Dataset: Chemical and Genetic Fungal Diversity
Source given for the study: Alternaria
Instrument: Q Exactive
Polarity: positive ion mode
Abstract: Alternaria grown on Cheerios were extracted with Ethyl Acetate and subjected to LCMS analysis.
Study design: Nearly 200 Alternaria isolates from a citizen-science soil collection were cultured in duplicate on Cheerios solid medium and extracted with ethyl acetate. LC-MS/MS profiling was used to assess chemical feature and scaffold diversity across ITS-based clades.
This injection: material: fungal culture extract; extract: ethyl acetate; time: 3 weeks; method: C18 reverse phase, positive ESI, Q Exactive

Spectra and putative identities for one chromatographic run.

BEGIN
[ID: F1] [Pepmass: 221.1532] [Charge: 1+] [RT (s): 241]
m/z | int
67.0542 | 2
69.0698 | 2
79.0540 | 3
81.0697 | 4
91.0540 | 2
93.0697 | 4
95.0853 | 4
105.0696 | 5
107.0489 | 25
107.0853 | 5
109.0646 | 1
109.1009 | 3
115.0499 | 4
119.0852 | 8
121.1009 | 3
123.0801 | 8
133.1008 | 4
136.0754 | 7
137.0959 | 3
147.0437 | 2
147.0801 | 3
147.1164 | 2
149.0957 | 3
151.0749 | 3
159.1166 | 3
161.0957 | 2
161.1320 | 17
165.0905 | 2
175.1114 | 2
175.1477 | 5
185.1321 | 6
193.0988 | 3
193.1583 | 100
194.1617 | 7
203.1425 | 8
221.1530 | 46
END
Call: Fragments: 203.1425 C14H19O+, 193.1583 C13H21O+, 161.1320 C12H17+, 123.0801 C8H11O+, 119.0852 C9H11+, 107.0489 C7H7O+. Ion formula C14H21O2+; adduct and structure open.

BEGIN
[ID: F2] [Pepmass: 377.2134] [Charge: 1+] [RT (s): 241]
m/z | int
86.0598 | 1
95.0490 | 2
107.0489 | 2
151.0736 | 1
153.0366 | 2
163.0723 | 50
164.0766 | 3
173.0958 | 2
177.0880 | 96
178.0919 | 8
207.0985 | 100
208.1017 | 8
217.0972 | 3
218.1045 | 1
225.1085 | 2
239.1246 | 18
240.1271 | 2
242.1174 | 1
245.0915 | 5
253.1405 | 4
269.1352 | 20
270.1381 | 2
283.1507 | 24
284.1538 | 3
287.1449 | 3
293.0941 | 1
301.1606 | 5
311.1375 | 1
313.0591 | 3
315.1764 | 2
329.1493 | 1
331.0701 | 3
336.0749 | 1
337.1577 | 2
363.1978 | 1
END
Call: Fragment formulas: 301.1606 C11H21N6O4+, 287.1449 C10H19N6O4+, 283.1507 C11H19N6O3+, 207.0985 C8H11N6O+, 177.0880 C7H9N6+, 163.0723 C6H7N6+. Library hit: COCN(CO)c1nc(N(COC)COC)nc(N(COC)COC)n1; C14H28N6O6; [M+H]+.

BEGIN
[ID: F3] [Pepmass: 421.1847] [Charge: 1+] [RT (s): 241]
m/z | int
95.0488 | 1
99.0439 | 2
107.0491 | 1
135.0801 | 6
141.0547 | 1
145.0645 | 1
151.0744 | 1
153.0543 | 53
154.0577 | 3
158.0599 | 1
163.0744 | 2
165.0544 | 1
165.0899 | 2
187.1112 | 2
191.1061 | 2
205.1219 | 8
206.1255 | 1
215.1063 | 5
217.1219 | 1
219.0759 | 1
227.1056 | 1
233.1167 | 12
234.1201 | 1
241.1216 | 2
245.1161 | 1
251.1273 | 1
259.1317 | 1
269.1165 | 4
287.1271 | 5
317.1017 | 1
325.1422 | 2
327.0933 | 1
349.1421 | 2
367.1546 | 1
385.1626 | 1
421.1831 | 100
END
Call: C22H29O8+; most likely C22H28O8 as [M+H]+. No structure assigned.
Candidates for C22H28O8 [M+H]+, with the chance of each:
Emerone A, Cc1oc(=O)c2c(c1C)OC1(C)C(O)C(=O)C3(O)C(C)(C)C(=O)CC3(O)C(C)C1C2 (7%)
Aspertetranone C, Cc1oc(=O)c2c(c1C)OC1(C)C(C2)C(C)C2(O)CC(=O)C(C)(C)C(=O)C2(O)C1O (7%)
none of these (86%)

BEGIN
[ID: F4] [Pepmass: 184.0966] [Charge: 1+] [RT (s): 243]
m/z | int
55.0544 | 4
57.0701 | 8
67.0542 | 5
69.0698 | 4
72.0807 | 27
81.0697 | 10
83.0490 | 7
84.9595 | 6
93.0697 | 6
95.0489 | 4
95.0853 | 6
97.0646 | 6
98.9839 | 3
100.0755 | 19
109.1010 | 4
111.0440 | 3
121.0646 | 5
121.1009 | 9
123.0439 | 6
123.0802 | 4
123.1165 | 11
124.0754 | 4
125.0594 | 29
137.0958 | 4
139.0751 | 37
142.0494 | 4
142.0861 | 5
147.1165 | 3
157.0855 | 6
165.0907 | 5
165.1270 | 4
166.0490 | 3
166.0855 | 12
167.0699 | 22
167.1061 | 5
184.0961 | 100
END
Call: C9H14NO3+; most likely C9H13NO3 as [M+H]+. No structure assigned.
Candidates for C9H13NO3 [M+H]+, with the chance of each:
3-Aipta, CC(=O)C1=C(O)C(C(C)C)NC1=O (25%)
5-ethyl-3-(1-hydroxyethylidene)piperidine-2,4-dione, CCC1CNC(=O)C(=C(C)O)C1=O (9%)
none of these (66%)

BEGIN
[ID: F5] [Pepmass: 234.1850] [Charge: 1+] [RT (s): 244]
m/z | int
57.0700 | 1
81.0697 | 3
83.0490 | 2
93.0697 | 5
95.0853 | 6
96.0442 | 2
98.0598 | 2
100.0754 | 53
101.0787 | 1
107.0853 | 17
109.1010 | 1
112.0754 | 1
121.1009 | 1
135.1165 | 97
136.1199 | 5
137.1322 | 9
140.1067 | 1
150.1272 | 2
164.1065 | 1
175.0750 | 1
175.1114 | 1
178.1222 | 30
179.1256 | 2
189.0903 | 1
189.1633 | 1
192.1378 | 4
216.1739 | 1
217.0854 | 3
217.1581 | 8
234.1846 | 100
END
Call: Ion formula C15H24NO+; adduct and structure open.

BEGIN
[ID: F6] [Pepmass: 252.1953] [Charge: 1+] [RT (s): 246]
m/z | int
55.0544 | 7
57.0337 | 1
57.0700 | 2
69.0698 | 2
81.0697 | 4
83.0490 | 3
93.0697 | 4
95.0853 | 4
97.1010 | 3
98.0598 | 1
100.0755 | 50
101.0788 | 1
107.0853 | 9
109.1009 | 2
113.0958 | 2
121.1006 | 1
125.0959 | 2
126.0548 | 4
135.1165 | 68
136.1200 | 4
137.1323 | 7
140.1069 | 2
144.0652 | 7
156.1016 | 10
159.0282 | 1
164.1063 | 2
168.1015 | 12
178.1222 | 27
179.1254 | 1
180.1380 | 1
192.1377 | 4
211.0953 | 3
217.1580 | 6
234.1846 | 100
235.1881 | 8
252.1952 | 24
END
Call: Ion formula C15H26NO2+; adduct and structure open.

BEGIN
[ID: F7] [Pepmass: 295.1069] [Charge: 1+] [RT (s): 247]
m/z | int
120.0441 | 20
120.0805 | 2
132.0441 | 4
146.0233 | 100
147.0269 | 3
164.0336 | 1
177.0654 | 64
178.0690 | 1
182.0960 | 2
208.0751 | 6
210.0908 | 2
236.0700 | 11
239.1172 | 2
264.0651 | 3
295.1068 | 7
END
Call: [M+H]+, C17H14N2O3, CN1C(=O)c2ccccc2NC(=O)C12OC2c1ccccc1, cyclopenin [level 2]

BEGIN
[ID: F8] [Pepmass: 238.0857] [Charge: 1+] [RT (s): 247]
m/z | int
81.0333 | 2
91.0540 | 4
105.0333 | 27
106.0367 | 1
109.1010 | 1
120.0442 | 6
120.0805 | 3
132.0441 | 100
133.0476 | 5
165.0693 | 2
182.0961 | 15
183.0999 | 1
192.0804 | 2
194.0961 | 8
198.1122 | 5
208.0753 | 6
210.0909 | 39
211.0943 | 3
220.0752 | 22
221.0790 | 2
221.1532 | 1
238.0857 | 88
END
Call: Fragment formulas: 220.0752 C15H10NO+, 210.0909 C14H12NO+, 132.0441 C8H6NO+, 105.0333 C7H5O+. Ion formula C15H12NO2+; adduct and structure open.

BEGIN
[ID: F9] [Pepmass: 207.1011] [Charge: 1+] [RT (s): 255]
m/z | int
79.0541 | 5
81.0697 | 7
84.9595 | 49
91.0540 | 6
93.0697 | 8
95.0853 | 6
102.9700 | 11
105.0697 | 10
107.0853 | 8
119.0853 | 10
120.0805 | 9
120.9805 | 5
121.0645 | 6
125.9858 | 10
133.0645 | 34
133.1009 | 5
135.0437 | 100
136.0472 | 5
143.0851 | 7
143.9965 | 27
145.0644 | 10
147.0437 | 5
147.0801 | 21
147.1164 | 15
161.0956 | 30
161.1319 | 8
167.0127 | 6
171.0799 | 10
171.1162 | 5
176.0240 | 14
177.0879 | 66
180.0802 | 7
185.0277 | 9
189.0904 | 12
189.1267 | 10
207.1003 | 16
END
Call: Ion formula C12H15O3+; adduct and structure open.

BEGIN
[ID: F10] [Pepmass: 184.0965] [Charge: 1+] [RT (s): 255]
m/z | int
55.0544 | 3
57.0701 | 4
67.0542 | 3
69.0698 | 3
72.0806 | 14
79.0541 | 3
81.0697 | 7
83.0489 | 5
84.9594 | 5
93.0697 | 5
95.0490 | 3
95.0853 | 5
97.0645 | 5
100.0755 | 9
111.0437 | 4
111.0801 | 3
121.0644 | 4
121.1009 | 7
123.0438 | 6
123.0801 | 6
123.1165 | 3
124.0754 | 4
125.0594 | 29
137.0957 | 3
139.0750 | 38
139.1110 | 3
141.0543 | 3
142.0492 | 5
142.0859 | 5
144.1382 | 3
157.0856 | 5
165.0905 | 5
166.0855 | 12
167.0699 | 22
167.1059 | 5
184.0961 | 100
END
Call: Fragment formulas: 167.0699 C9H11O3+, 139.0750 C8H11O2+, 125.0594 C7H9O2+. C9H14NO3+; most likely C9H13NO3 as [M+H]+. No structure assigned.
Candidates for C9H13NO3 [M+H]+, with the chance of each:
3-Aipta, CC(=O)C1=C(O)C(C(C)C)NC1=O (19%)
none of these (81%)

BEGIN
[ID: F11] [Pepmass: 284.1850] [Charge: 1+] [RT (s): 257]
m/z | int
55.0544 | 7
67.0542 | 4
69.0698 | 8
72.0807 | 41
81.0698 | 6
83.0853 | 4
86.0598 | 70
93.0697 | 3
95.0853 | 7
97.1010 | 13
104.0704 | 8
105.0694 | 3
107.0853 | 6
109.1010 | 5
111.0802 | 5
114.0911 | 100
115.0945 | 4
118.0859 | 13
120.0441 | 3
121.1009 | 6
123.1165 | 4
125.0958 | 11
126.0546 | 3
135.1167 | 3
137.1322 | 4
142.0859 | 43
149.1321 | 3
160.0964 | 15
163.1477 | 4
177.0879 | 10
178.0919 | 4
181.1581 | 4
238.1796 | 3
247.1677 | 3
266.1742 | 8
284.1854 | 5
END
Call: Ion formula C15H26NO4+; adduct and structure open.

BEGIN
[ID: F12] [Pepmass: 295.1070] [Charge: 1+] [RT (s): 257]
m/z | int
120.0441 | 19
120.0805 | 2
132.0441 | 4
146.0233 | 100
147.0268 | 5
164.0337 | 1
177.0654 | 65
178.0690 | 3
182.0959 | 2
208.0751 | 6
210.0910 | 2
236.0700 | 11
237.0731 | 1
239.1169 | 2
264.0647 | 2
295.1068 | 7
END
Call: [M+H]+ of cyclopenin (C17H14N2O3); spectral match. CN1C(=O)c2ccccc2NC(=O)C12OC2c1ccccc1

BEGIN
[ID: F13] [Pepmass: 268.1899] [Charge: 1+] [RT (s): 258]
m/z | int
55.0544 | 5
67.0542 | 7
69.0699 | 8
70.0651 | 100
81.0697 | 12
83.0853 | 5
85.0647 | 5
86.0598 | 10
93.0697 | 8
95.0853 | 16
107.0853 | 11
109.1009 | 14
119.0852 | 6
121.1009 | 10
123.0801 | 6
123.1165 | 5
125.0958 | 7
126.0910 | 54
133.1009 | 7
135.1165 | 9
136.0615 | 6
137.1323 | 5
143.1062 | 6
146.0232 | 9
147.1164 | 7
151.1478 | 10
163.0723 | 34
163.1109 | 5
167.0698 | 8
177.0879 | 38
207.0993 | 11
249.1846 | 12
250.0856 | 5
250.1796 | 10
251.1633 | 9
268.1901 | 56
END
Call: Assigned ions: 126.0910 C7H12NO+, 109.1009 C8H13+, 107.0853 C8H11+, 95.0853 C7H11+, 81.0697 C6H9+, 70.0651 C4H8N+. Ion formula C15H26NO3+; adduct and structure open.

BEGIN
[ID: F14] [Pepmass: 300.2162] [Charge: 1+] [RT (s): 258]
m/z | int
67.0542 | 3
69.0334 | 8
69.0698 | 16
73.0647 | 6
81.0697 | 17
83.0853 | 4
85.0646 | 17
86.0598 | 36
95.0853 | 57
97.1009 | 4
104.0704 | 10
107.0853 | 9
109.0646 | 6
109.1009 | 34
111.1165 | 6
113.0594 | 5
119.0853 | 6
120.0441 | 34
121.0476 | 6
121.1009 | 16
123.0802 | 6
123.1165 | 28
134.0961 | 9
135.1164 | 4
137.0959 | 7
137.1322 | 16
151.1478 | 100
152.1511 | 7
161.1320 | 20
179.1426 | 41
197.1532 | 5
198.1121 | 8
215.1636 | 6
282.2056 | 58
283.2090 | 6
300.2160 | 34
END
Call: Ion formula C16H30NO4+; adduct and structure open.

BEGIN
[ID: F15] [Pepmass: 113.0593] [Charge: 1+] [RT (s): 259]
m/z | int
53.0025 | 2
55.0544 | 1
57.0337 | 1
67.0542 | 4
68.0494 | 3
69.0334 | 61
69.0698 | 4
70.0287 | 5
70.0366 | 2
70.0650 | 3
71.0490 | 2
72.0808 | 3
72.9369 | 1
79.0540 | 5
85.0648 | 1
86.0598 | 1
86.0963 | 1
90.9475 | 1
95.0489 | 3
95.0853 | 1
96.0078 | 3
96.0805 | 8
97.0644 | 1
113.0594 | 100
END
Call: Assigned ions: 95.0489 C6H7O+, 69.0698 C5H9+, 69.0334 C4H5O+, 67.0542 C5H7+. Ion formula C6H9O2+; adduct and structure open.
Candidates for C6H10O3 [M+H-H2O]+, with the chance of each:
(Hydroxyethyl)methacrylate, C=C(C)C(=O)OCCO (39%)
none of these (61%)

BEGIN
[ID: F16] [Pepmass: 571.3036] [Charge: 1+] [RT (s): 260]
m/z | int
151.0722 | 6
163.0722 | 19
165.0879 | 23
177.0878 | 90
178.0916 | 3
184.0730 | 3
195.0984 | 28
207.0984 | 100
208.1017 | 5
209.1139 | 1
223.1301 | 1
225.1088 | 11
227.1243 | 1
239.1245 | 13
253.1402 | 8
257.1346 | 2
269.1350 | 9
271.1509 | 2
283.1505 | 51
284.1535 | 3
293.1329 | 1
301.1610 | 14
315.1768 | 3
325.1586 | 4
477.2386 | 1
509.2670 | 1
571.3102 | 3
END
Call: No annotation.

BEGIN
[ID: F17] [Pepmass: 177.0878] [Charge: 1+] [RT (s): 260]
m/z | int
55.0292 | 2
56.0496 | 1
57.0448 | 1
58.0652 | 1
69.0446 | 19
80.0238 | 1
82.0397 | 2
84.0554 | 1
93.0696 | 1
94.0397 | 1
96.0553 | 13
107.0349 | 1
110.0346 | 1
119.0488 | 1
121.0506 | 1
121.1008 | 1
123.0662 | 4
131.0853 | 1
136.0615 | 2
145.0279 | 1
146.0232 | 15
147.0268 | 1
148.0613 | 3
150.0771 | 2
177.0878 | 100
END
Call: Ion formula C7H9N6+; adduct and structure open. Possibly formed in the source.

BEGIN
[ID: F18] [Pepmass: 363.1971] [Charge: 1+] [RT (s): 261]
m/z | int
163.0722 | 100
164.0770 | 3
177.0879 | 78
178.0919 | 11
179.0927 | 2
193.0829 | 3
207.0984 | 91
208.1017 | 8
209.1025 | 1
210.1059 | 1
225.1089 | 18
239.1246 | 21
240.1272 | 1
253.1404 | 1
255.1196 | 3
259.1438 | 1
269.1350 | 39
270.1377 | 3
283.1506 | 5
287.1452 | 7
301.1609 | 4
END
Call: C13H27N6O6+; most likely C13H26N6O6 as [M+H]+. No structure assigned.
Candidates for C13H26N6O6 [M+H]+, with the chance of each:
COCN(CO)c1nc(N(CO)COC)nc(N(COC)COC)n1 (46%)
COCN(COC)c1nc(N(CO)CO)nc(N(COC)COC)n1 (23%)
none of these (31%)
